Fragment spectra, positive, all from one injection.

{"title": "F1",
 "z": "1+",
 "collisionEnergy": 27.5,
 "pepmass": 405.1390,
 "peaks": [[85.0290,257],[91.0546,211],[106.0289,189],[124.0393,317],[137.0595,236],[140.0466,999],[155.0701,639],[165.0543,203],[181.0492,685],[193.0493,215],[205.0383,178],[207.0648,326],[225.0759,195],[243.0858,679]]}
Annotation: C17H25O11+; most likely C17H24O11 as [M+H]+. No structure assigned. Confidence 0.98.
Fragment ions: 85.0290 = C4H5O2+; 91.0546 = C7H7+; 137.0595 = C8H9O2+; 140.0466 = C7H8O3+•; 155.0701 = C8H11O3+; 165.0543 = C9H9O3+; 181.0492 = C9H9O4+; 193.0493 = C10H9O4+; 207.0648 = C11H11O4+ (loss of C6H14O7); 225.0759 = C11H13O5+ (loss of C6H12O6); 243.0858 = C11H15O6+ (loss of C6H10O5)

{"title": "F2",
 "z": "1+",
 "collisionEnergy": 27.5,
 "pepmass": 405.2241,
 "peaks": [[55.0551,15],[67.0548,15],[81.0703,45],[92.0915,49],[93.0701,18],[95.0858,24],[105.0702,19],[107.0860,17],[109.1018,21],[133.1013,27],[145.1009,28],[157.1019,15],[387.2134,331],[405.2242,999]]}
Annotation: C21H34NaO6+; most likely C21H34O6 as [M+Na]+. No structure assigned. Confidence 0.96.
Fragment ions: 55.0551 = C4H7+; 67.0548 = C5H7+; 81.0703 = C6H9+; 93.0701 = C7H9+; 95.0858 = C7H11+; 105.0702 = C8H9+; 107.0860 = C8H11+; 109.1018 = C8H13+; 133.1013 = C10H13+; 145.1009 = C11H13+; 157.1019 = C12H13+; 387.2134 = C21H32NaO5+ (loss of H2O); 405.2242 = precursor

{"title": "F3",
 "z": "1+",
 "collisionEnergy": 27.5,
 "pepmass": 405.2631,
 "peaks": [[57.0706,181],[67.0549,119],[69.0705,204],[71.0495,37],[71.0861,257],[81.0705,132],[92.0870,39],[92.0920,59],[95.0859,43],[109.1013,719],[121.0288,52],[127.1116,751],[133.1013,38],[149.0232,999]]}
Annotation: C24H37O5+; most likely C24H36O5 as [M+H]+. No structure assigned. Likely class: Benzene and substituted derivatives. Confidence 0.94.
Fragment ions: 57.0706 = C4H9+; 67.0549 = C5H7+; 69.0705 = C5H9+; 71.0861 = C5H11+; 81.0705 = C6H9+; 95.0859 = C7H11+; 109.1013 = C8H13+; 121.0288 = C7H5O2+; 127.1116 = C8H15O+; 149.0232 = C8H5O3+

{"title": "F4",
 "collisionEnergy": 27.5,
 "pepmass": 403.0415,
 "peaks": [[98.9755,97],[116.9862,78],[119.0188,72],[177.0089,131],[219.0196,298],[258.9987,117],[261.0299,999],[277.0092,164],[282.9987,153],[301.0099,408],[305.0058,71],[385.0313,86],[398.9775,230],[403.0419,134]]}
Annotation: Unassigned.

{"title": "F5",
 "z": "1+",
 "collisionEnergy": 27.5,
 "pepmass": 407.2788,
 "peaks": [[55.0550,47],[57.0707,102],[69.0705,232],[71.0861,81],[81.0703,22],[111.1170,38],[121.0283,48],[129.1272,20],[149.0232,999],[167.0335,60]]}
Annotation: C24H39O5+; most likely C24H38O5 as [M+H]+. No structure assigned. Likely class: Benzene and substituted derivatives. Confidence 0.97.
Fragment ions: 55.0550 = C4H7+; 57.0707 = C4H9+; 69.0705 = C5H9+; 71.0861 = C5H11+; 121.0283 = C7H5O2+; 149.0232 = C8H5O3+; 167.0335 = C8H7O4+

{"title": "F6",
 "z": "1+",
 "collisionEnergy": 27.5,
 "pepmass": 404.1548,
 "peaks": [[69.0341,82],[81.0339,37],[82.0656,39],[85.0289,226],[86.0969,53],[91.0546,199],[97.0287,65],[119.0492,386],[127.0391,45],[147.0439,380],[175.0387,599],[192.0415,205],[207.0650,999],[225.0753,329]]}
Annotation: Composition C17H26NO10+; not identified further. Likely class: Organooxygen compounds. Confidence 1.00.
Fragment ions: 69.0341 = C4H5O+; 85.0289 = C4H5O2+; 91.0546 = C7H7+; 97.0287 = C5H5O2+; 119.0492 = C8H7O+; 127.0391 = C6H7O3+; 147.0439 = C9H7O2+; 175.0387 = C10H7O3+; 192.0415 = C10H8O4+•; 207.0650 = C11H11O4+ (loss of C6H15NO6); 225.0753 = C11H13O5+ (loss of C6H13NO5)

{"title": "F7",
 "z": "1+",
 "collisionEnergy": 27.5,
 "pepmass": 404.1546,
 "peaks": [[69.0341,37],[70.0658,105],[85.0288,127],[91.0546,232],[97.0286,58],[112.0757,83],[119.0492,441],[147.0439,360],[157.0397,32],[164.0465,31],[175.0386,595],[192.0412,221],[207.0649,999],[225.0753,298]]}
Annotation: Composition C17H26NO10+; not identified further. Likely class: Organooxygen compounds. Confidence 1.00.
Fragment ions: 85.0288 = C4H5O2+; 91.0546 = C7H7+; 97.0286 = C5H5O2+; 119.0492 = C8H7O+; 147.0439 = C9H7O2+; 175.0386 = C10H7O3+; 192.0412 = C10H8O4+•; 207.0649 = C11H11O4+ (loss of C6H15NO6); 225.0753 = C11H13O5+ (loss of C6H13NO5)

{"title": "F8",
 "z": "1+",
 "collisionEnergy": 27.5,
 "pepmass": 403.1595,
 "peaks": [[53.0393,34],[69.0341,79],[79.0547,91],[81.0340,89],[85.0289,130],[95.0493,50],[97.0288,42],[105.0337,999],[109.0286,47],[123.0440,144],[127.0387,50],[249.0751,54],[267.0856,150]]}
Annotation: C18H27O10+; most likely C18H26O10 as [M+H]+. No structure assigned. Likely class: Fatty Acyls. Confidence 1.00.
Candidates for C18H26O10 [M+H]+, with the chance of each: CC(O)(COC1OC(COC(=O)c2ccccc2)C(O)C(O)C1O)C(O)CO (in silico): 0.19; none of these: 0.81
Fragment ions: 69.0341 = C4H5O+; 79.0547 = C6H7+; 81.0340 = C5H5O+; 85.0289 = C4H5O2+; 95.0493 = C6H7O+; 97.0288 = C5H5O2+; 105.0337 = C7H5O+; 109.0286 = C6H5O2+; 123.0440 = C7H7O2+; 127.0387 = C6H7O3+; 267.0856 = C13H15O6+ (loss of C5H12O4)

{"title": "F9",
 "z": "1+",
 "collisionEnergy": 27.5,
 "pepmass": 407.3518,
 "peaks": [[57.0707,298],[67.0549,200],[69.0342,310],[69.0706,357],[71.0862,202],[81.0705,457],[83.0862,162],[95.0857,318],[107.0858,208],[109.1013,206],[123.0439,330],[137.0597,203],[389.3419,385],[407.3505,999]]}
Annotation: Composition C26H47O3+; not identified further. Confidence 0.99.
Fragment ions: 57.0707 = C4H9+; 67.0549 = C5H7+; 69.0342 = C4H5O+; 69.0706 = C5H9+; 71.0862 = C5H11+; 81.0705 = C6H9+; 83.0862 = C6H11+; 95.0857 = C7H11+; 107.0858 = C8H11+; 109.1013 = C8H13+; 123.0439 = C7H7O2+; 137.0597 = C8H9O2+; 389.3419 = C26H45O2+ (loss of H2O); 407.3505 = precursor

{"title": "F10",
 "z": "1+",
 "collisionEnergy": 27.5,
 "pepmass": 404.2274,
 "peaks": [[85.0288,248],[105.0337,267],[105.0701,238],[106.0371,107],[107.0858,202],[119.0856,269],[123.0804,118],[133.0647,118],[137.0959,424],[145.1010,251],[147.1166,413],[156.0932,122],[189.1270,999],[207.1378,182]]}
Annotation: C19H34NO8+; most likely C19H30O8 as [M+NH4]+. No structure assigned. Likely class: Prenol lipids. Confidence 0.97.
Fragment ions: 85.0288 = C4H5O2+; 105.0337 = C7H5O+; 105.0701 = C8H9+; 107.0858 = C8H11+; 119.0856 = C9H11+; 123.0804 = C8H11O+; 133.0647 = C9H9O+; 137.0959 = C9H13O+; 145.1010 = C11H13+; 147.1166 = C11H15+; 156.0932 = C12H12+•; 189.1270 = C13H17O+; 207.1378 = C13H19O2+ (loss of C6H15NO6)

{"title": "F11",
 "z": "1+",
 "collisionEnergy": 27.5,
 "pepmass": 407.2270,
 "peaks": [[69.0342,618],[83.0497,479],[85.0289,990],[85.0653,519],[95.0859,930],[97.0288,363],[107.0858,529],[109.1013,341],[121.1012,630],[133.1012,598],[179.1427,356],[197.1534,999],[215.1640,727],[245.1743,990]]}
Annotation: C19H35O9+; most likely C19H34O9 as [M+H]+. No structure assigned. Confidence 0.93.
Fragment ions: 69.0342 = C4H5O+; 83.0497 = C5H7O+; 85.0289 = C4H5O2+; 85.0653 = C5H9O+; 95.0859 = C7H11+; 97.0288 = C5H5O2+; 107.0858 = C8H11+; 109.1013 = C8H13+; 121.1012 = C9H13+; 133.1012 = C10H13+; 179.1427 = C12H19O+; 197.1534 = C12H21O2+; 215.1640 = C12H23O3+ (loss of C7H12O6); 245.1743 = C13H25O4+ (loss of C6H10O5)

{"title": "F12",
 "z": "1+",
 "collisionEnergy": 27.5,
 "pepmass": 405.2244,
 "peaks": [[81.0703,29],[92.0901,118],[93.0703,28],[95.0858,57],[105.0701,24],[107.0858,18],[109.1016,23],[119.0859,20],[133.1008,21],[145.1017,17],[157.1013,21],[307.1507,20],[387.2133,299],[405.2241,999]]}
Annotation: C21H34NaO6+; most likely C21H34O6 as [M+Na]+. No structure assigned. Confidence 0.94.
Fragment ions: 81.0703 = C6H9+; 93.0703 = C7H9+; 95.0858 = C7H11+; 105.0701 = C8H9+; 107.0858 = C8H11+; 109.1016 = C8H13+; 119.0859 = C9H11+; 133.1008 = C10H13+; 145.1017 = C11H13+; 157.1013 = C12H13+; 387.2133 = C21H32NaO5+ (loss of H2O); 405.2241 = precursor

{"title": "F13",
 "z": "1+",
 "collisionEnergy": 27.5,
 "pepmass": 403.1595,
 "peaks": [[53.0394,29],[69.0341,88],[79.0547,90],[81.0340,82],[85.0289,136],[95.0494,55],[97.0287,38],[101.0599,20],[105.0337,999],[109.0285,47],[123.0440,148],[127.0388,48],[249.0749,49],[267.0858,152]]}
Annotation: C18H27O10+; most likely C18H26O10 as [M+H]+. No structure assigned. Likely class: Fatty Acyls. Confidence 1.00.
Candidates for C18H26O10 [M+H]+, with the chance of each: CC(O)(COC1OC(COC(=O)c2ccccc2)C(O)C(O)C1O)C(O)CO (in silico): 0.19; none of these: 0.81
Fragment ions: 69.0341 = C4H5O+; 79.0547 = C6H7+; 81.0340 = C5H5O+; 85.0289 = C4H5O2+; 95.0494 = C6H7O+; 105.0337 = C7H5O+; 109.0285 = C6H5O2+; 123.0440 = C7H7O2+; 127.0388 = C6H7O3+; 267.0858 = C13H15O6+ (loss of C5H12O4)

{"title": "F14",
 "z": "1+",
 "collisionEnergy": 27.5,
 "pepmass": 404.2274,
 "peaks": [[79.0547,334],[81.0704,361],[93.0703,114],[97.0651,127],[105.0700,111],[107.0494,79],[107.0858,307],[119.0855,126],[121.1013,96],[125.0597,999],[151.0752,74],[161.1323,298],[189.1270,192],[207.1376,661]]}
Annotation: C19H34NO8+; most likely C19H30O8 as [M+NH4]+. No structure assigned. Confidence 1.00.
Fragment ions: 79.0547 = C6H7+; 81.0704 = C6H9+; 93.0703 = C7H9+; 97.0651 = C6H9O+; 105.0700 = C8H9+; 107.0494 = C7H7O+; 107.0858 = C8H11+; 119.0855 = C9H11+; 121.1013 = C9H13+; 125.0597 = C7H9O2+; 151.0752 = C9H11O2+; 161.1323 = C12H17+; 189.1270 = C13H17O+; 207.1376 = C13H19O2+ (loss of C6H15NO6)

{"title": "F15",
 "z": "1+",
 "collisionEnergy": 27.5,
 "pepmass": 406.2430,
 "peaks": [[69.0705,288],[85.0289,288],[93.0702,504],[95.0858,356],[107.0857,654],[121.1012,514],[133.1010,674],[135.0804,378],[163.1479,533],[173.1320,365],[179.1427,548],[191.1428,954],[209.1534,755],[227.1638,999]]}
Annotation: C19H36NO8+; most likely C19H32O8 as [M+NH4]+. No structure assigned. Confidence 0.93.
Fragment ions: 69.0705 = C5H9+; 85.0289 = C4H5O2+; 93.0702 = C7H9+; 95.0858 = C7H11+; 107.0857 = C8H11+; 121.1012 = C9H13+; 133.1010 = C10H13+; 135.0804 = C9H11O+; 163.1479 = C12H19+; 173.1320 = C13H17+; 179.1427 = C12H19O+; 191.1428 = C13H19O+; 209.1534 = C13H21O2+ (loss of C6H15NO6); 227.1638 = C13H23O3+ (loss of C6H13NO5)

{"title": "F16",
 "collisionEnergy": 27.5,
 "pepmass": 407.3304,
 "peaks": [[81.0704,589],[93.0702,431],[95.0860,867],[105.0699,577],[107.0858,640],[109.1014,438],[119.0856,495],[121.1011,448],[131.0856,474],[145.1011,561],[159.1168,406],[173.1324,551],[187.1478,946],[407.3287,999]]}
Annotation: No annotation.

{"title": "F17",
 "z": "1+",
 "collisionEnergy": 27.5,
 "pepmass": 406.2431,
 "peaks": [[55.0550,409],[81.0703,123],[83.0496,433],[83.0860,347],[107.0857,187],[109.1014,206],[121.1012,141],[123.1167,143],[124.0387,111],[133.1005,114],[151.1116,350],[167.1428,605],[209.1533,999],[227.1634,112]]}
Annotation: C19H36NO8+; most likely C19H32O8 as [M+NH4]+. No structure assigned. Confidence 0.98.
Fragment ions: 55.0550 = C4H7+; 81.0703 = C6H9+; 83.0496 = C5H7O+; 83.0860 = C6H11+; 107.0857 = C8H11+; 109.1014 = C8H13+; 121.1012 = C9H13+; 123.1167 = C9H15+; 133.1005 = C10H13+; 151.1116 = C10H15O+; 167.1428 = C11H19O+; 209.1533 = C13H21O2+ (loss of C6H15NO6)

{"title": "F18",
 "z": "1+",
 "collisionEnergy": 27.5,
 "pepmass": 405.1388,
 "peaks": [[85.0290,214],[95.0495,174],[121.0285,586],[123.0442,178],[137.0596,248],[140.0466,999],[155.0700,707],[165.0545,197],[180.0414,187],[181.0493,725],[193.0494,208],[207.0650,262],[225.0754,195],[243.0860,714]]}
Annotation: C17H25O11+; most likely C17H24O11 as [M+H]+. No structure assigned. Confidence 0.99.
Fragment ions: 85.0290 = C4H5O2+; 95.0495 = C6H7O+; 121.0285 = C7H5O2+; 123.0442 = C7H7O2+; 137.0596 = C8H9O2+; 140.0466 = C7H8O3+•; 155.0700 = C8H11O3+; 165.0545 = C9H9O3+; 180.0414 = C9H8O4+•; 181.0493 = C9H9O4+; 193.0494 = C10H9O4+; 207.0650 = C11H11O4+ (loss of C6H14O7); 225.0754 = C11H13O5+ (loss of C6H12O6); 243.0860 = C11H15O6+ (loss of C6H10O5)

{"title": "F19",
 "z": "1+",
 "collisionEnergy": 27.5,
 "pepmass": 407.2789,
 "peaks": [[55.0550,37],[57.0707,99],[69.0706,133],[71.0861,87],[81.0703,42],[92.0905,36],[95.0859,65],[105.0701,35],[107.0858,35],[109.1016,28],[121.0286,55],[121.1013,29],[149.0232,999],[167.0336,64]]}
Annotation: C24H39O5+; most likely C24H38O5 as [M+H]+. No structure assigned. Likely class: Benzene and substituted derivatives. Confidence 0.94.
Fragment ions: 57.0707 = C4H9+; 69.0706 = C5H9+; 71.0861 = C5H11+; 81.0703 = C6H9+; 95.0859 = C7H11+; 121.0286 = C7H5O2+; 149.0232 = C8H5O3+; 167.0336 = C8H7O4+

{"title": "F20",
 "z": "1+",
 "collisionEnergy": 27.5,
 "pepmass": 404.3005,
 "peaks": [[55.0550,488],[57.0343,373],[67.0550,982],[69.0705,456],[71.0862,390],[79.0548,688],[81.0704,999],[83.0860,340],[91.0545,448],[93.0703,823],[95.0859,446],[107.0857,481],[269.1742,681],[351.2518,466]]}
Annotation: C21H42NO6+; most likely C21H38O6 as [M+NH4]+. No structure assigned. Confidence 0.97.
Fragment ions: 55.0550 = C4H7+; 57.0343 = C3H5O+; 67.0550 = C5H7+; 69.0705 = C5H9+; 71.0862 = C5H11+; 79.0548 = C6H7+; 81.0704 = C6H9+; 83.0860 = C6H11+; 91.0545 = C7H7+; 93.0703 = C7H9+; 95.0859 = C7H11+; 107.0857 = C8H11+

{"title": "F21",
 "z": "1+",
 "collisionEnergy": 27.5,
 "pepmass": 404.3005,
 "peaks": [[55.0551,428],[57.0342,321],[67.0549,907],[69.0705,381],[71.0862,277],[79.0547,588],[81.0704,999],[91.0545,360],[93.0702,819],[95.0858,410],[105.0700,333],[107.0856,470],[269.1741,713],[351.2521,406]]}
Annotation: C21H42NO6+; most likely C21H38O6 as [M+NH4]+. No structure assigned. Confidence 0.96.
Fragment ions: 55.0551 = C4H7+; 57.0342 = C3H5O+; 67.0549 = C5H7+; 69.0705 = C5H9+; 71.0862 = C5H11+; 79.0547 = C6H7+; 81.0704 = C6H9+; 91.0545 = C7H7+; 93.0702 = C7H9+; 95.0858 = C7H11+; 105.0700 = C8H9+; 107.0856 = C8H11+; 351.2521 = C21H35O4+ (loss of 2 H2O + NH3)

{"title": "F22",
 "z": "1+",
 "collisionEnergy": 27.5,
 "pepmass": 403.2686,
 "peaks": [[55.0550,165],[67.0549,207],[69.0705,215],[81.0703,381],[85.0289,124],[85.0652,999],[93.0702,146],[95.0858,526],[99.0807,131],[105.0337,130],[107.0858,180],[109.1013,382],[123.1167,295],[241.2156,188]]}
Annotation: C21H39O7+; most likely C21H38O7 as [M+H]+. No structure assigned. Confidence 0.78.
Fragment ions: 55.0550 = C4H7+; 67.0549 = C5H7+; 69.0705 = C5H9+; 81.0703 = C6H9+; 85.0289 = C4H5O2+; 85.0652 = C5H9O+; 93.0702 = C7H9+; 95.0858 = C7H11+; 99.0807 = C6H11O+; 105.0337 = C7H5O+; 107.0858 = C8H11+; 109.1013 = C8H13+; 123.1167 = C9H15+; 241.2156 = C15H29O2+ (loss of C6H10O5)

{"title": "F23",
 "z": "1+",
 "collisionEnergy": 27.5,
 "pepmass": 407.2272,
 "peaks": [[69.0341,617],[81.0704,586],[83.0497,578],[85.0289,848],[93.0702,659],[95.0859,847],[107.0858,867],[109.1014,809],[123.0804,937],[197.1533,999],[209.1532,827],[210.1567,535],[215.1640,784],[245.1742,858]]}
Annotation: C19H35O9+; most likely C19H34O9 as [M+H]+. No structure assigned. Confidence 0.93.
Fragment ions: 69.0341 = C4H5O+; 81.0704 = C6H9+; 83.0497 = C5H7O+; 85.0289 = C4H5O2+; 93.0702 = C7H9+; 95.0859 = C7H11+; 107.0858 = C8H11+; 109.1014 = C8H13+; 123.0804 = C8H11O+; 197.1533 = C12H21O2+; 209.1532 = C13H21O2+ (loss of C6H14O7); 215.1640 = C12H23O3+ (loss of C7H12O6); 245.1742 = C13H25O4+ (loss of C6H10O5)

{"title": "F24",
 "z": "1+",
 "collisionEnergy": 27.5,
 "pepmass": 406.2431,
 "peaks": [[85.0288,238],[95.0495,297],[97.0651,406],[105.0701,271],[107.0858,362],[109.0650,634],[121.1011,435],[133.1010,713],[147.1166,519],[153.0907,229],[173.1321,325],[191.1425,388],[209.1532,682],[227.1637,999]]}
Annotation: [M+NH4]+ of C19H32O8; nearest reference CC(=O)CCC1=C(C)C(OC2OC(CO)C(O)C(O)C2O)C(O)CC1(C)C, or a close isomer. Compound class: Lipids and lipid-like molecules / Prenol lipids.
Fragment ions: 85.0288 = C4H5O2+; 95.0495 = C6H7O+; 97.0651 = C6H9O+; 105.0701 = C8H9+; 107.0858 = C8H11+; 109.0650 = C7H9O+; 121.1011 = C9H13+; 133.1010 = C10H13+; 147.1166 = C11H15+; 173.1321 = C13H17+; 191.1425 = C13H19O+; 209.1532 = C13H21O2+ (loss of C6H15NO6); 227.1637 = C13H23O3+ (loss of C6H13NO5)

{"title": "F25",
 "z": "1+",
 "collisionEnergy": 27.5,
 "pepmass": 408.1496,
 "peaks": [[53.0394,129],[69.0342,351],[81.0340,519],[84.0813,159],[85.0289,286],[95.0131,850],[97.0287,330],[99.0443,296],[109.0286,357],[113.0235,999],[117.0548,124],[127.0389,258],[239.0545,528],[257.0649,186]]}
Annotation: Composition C16H26NO11+; not identified further. Confidence 1.00.
Fragment ions: 53.0394 = C4H5+; 69.0342 = C4H5O+; 81.0340 = C5H5O+; 85.0289 = C4H5O2+; 95.0131 = C5H3O2+; 97.0287 = C5H5O2+; 99.0443 = C5H7O2+; 109.0286 = C6H5O2+; 113.0235 = C5H5O3+; 117.0548 = C5H9O3+; 127.0389 = C6H7O3+; 257.0649 = C11H13O7+ (loss of C5H13NO4)

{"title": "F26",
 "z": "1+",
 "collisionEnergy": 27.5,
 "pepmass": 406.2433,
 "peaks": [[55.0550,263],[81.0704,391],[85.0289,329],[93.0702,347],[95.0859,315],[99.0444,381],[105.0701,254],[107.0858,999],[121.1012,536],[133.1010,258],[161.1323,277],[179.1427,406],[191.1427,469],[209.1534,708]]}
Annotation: Level 3: C19H32O8 | [M+NH4]+ | OC1C(OC2C(C)=C(CCC(C)=O)C(C)(C)CC2O)OC(CO)C(O)C1O or isomer. Compound class: Lipids and lipid-like molecules / Prenol lipids.
Fragment ions: 55.0550 = C4H7+; 81.0704 = C6H9+; 85.0289 = C4H5O2+; 93.0702 = C7H9+; 95.0859 = C7H11+; 99.0444 = C5H7O2+; 105.0701 = C8H9+; 107.0858 = C8H11+; 121.1012 = C9H13+; 133.1010 = C10H13+; 191.1427 = C13H19O+

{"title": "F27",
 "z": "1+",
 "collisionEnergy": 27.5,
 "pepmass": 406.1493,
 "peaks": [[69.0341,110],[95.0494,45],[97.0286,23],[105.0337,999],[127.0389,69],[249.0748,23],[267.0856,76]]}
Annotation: Composition C20H24NO8+; not identified further. Confidence 1.00.
Fragment ions: 69.0341 = C4H5O+; 95.0494 = C6H7O+; 105.0337 = C7H5O+; 127.0389 = C6H7O3+; 267.0856 = C13H15O6+ (loss of C7H9NO2)

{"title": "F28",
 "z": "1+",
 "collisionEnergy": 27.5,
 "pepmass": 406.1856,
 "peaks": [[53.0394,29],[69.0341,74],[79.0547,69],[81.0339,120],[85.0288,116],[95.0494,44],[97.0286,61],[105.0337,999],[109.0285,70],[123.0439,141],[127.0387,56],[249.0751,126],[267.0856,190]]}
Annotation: C21H28NO7+; most likely C21H24O7 as [M+NH4]+. No structure assigned. Likely class: Organooxygen compounds. Confidence 0.99.
Candidates for C21H24O7 [M+NH4]+, with the chance of each: O=C(OCC1OC(OCCc2ccccc2)C(O)C(O)C1O)c1ccccc1 (in silico): 0.20; none of these: 0.80
Fragment ions: 69.0341 = C4H5O+; 79.0547 = C6H7+; 81.0339 = C5H5O+; 85.0288 = C4H5O2+; 95.0494 = C6H7O+; 97.0286 = C5H5O2+; 105.0337 = C7H5O+; 109.0285 = C6H5O2+; 123.0439 = C7H7O2+; 127.0387 = C6H7O3+; 249.0751 = C13H13O5+ (loss of C8H15NO2)

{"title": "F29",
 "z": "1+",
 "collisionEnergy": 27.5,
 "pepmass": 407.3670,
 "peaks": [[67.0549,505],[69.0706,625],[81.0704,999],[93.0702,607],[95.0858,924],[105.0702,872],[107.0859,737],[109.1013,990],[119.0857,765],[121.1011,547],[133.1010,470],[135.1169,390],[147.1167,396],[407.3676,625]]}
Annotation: Composition C30H47+; not identified further. Confidence 0.91.
Fragment ions: 67.0549 = C5H7+; 69.0706 = C5H9+; 81.0704 = C6H9+; 93.0702 = C7H9+; 95.0858 = C7H11+; 105.0702 = C8H9+; 107.0859 = C8H11+; 109.1013 = C8H13+; 119.0857 = C9H11+; 121.1011 = C9H13+; 133.1010 = C10H13+; 135.1169 = C10H15+; 147.1167 = C11H15+; 407.3676 = precursor

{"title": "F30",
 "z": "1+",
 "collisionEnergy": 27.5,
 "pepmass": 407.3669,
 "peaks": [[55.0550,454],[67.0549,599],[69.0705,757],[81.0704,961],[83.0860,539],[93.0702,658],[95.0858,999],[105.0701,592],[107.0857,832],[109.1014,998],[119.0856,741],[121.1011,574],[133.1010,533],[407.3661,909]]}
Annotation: Composition C30H47+; not identified further. Confidence 0.97.
Fragment ions: 55.0550 = C4H7+; 67.0549 = C5H7+; 69.0705 = C5H9+; 81.0704 = C6H9+; 83.0860 = C6H11+; 93.0702 = C7H9+; 95.0858 = C7H11+; 105.0701 = C8H9+; 107.0857 = C8H11+; 109.1014 = C8H13+; 119.0856 = C9H11+; 121.1011 = C9H13+; 133.1010 = C10H13+; 407.3661 = precursor

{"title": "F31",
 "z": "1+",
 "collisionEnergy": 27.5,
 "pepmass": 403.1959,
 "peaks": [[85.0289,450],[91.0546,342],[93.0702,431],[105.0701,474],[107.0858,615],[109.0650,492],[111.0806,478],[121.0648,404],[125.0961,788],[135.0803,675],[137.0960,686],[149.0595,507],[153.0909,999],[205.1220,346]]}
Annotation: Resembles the [M+H]+ spectrum of 2-Cyclohexen-1-one, 4-[(1E)-3-(beta-D-glucopyranosyloxy)-4-hydroxy-1-buten-1-yl]-3,5,5-trimethyl-, (4R)- (CC1=C(C=CC(CO)OC2OC(CO)C(O)C(O)C2O)C(C)(C)CC(=O)C1, m/z 387.2013); the precursor differs by +O. Likely C19H30O9, observed as [M+H]+. The scaffold is a hypothesis.
Fragment ions: 85.0289 = C4H5O2+; 91.0546 = C7H7+; 93.0702 = C7H9+; 105.0701 = C8H9+; 107.0858 = C8H11+; 109.0650 = C7H9O+; 111.0806 = C7H11O+; 121.0648 = C8H9O+; 125.0961 = C8H13O+; 135.0803 = C9H11O+; 137.0960 = C9H13O+; 149.0595 = C9H9O2+; 153.0909 = C9H13O2+; 205.1220 = C13H17O2+ (loss of C6H14O7)

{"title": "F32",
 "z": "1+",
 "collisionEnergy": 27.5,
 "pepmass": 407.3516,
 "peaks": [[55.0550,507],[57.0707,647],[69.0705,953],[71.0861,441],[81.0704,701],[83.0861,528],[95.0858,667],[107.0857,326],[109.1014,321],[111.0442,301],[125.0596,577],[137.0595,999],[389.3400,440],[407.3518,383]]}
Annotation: Composition C26H47O3+; not identified further. Confidence 1.00.
Fragment ions: 55.0550 = C4H7+; 57.0707 = C4H9+; 69.0705 = C5H9+; 71.0861 = C5H11+; 81.0704 = C6H9+; 83.0861 = C6H11+; 95.0858 = C7H11+; 107.0857 = C8H11+; 109.1014 = C8H13+; 111.0442 = C6H7O2+; 125.0596 = C7H9O2+; 137.0595 = C8H9O2+; 407.3518 = precursor

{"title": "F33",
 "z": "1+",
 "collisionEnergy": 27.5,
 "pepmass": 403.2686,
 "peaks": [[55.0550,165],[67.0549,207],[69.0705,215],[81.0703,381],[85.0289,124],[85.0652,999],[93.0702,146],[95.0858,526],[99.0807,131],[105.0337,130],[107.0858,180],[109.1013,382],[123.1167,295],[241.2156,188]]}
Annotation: C21H39O7+; most likely C21H38O7 as [M+H]+. No structure assigned. Confidence 0.78.
Fragment ions: 55.0550 = C4H7+; 67.0549 = C5H7+; 69.0705 = C5H9+; 81.0703 = C6H9+; 85.0289 = C4H5O2+; 85.0652 = C5H9O+; 93.0702 = C7H9+; 95.0858 = C7H11+; 99.0807 = C6H11O+; 105.0337 = C7H5O+; 107.0858 = C8H11+; 109.1013 = C8H13+; 123.1167 = C9H15+; 241.2156 = C15H29O2+ (loss of C6H10O5)

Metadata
Species named by the depositors: Prunus persica
MS platform: Q Exactive
Dataset: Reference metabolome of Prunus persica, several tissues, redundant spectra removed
